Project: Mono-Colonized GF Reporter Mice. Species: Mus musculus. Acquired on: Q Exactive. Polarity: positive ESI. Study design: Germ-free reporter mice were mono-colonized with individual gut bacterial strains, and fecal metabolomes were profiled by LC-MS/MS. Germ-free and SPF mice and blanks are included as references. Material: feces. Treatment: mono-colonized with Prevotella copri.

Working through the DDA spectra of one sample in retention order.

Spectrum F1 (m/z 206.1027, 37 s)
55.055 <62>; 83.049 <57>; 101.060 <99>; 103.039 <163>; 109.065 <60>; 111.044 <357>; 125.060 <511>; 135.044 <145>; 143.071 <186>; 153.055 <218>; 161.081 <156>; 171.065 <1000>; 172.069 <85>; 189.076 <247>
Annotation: Ion C8H16NO5+, likely [M+NH4]+ of C8H12O5; structure open. (p = 0.98).
Fragment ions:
m/z 55.055 C4H7+
m/z 83.049 C5H7O+
m/z 101.060 C5H9O2+
m/z 103.039 C4H7O3+
m/z 109.065 C7H9O+ loss of CH7NO4
m/z 111.044 C6H7O2+ loss of C2H9NO3
m/z 125.060 C7H9O2+ loss of CH7NO3
m/z 135.044 C8H7O2+ loss of H9NO3
m/z 143.071 C7H11O3+ loss of CH5NO2
m/z 153.055 C8H9O3+ loss of 2 H2O + NH3
m/z 161.081 C7H13O4+ loss of CH3NO
m/z 171.065 C8H11O4+ loss of H2O + NH3
m/z 189.076 C8H13O5+ loss of NH3

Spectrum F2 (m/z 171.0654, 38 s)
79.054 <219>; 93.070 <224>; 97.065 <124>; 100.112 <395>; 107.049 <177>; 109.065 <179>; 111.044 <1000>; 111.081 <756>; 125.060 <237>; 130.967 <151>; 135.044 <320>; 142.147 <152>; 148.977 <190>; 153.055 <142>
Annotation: Ion formula C8H11O4+; adduct and structure open. (p = 1.00) Possibly an in-source product of F1.
Fragment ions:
m/z 79.054 C6H7+ loss of C2H4O4
m/z 93.070 C7H9+ loss of CH2O4
m/z 97.065 C6H9O+ loss of C2H2O3
m/z 107.049 C7H7O+ loss of CH2O2 + H2O
m/z 109.065 C7H9O+ loss of CH2O3
m/z 111.044 C6H7O2+ loss of C2H4O2
m/z 125.060 C7H9O2+ loss of CH2O2
m/z 135.044 C8H7O2+ loss of 2 H2O
m/z 153.055 C8H9O3+ loss of H2O

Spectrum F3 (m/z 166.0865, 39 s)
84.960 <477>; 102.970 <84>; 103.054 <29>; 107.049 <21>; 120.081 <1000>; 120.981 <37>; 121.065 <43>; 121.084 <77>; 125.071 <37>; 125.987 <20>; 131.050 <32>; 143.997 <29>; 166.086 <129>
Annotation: Ion formula C9H12NO2+; adduct and structure open. (p = 1.00).
Fragment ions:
m/z 120.081 C8H10N+ loss of CH2O2
m/z 121.065 C8H9O+ loss of CH3NO
m/z 166.086 precursor

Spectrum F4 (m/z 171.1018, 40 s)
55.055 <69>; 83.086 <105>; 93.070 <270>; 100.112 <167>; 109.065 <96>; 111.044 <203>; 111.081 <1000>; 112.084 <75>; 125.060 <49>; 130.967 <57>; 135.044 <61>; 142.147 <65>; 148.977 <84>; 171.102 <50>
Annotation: Ion C9H15O3+, likely [M+H]+ of C9H14O3; structure open. (p = 0.93).
Fragment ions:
m/z 55.055 C4H7+
m/z 83.086 C6H11+ loss of C3H4O3
m/z 93.070 C7H9+ loss of C2H6O3
m/z 109.065 C7H9O+ loss of C2H6O2
m/z 111.044 C6H7O2+ loss of C3H8O
m/z 111.081 C7H11O+ loss of C2H4O2
m/z 125.060 C7H9O2+ loss of C2H6O
m/z 171.102 precursor

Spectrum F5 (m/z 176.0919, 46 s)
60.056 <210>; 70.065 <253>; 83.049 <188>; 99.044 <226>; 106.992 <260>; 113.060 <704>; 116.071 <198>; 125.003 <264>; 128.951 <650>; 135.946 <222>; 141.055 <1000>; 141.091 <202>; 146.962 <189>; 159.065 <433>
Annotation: Ion formula C7H14NO4+; adduct and structure open. (p = 0.94).
Fragment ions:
m/z 83.049 C5H7O+ loss of C2H7NO3
m/z 99.044 C5H7O2+ loss of C2H7NO2
m/z 113.060 C6H9O2+ loss of CH5NO2
m/z 141.055 C7H9O3+ loss of H2O + NH3
m/z 159.065 C7H11O4+ loss of NH3
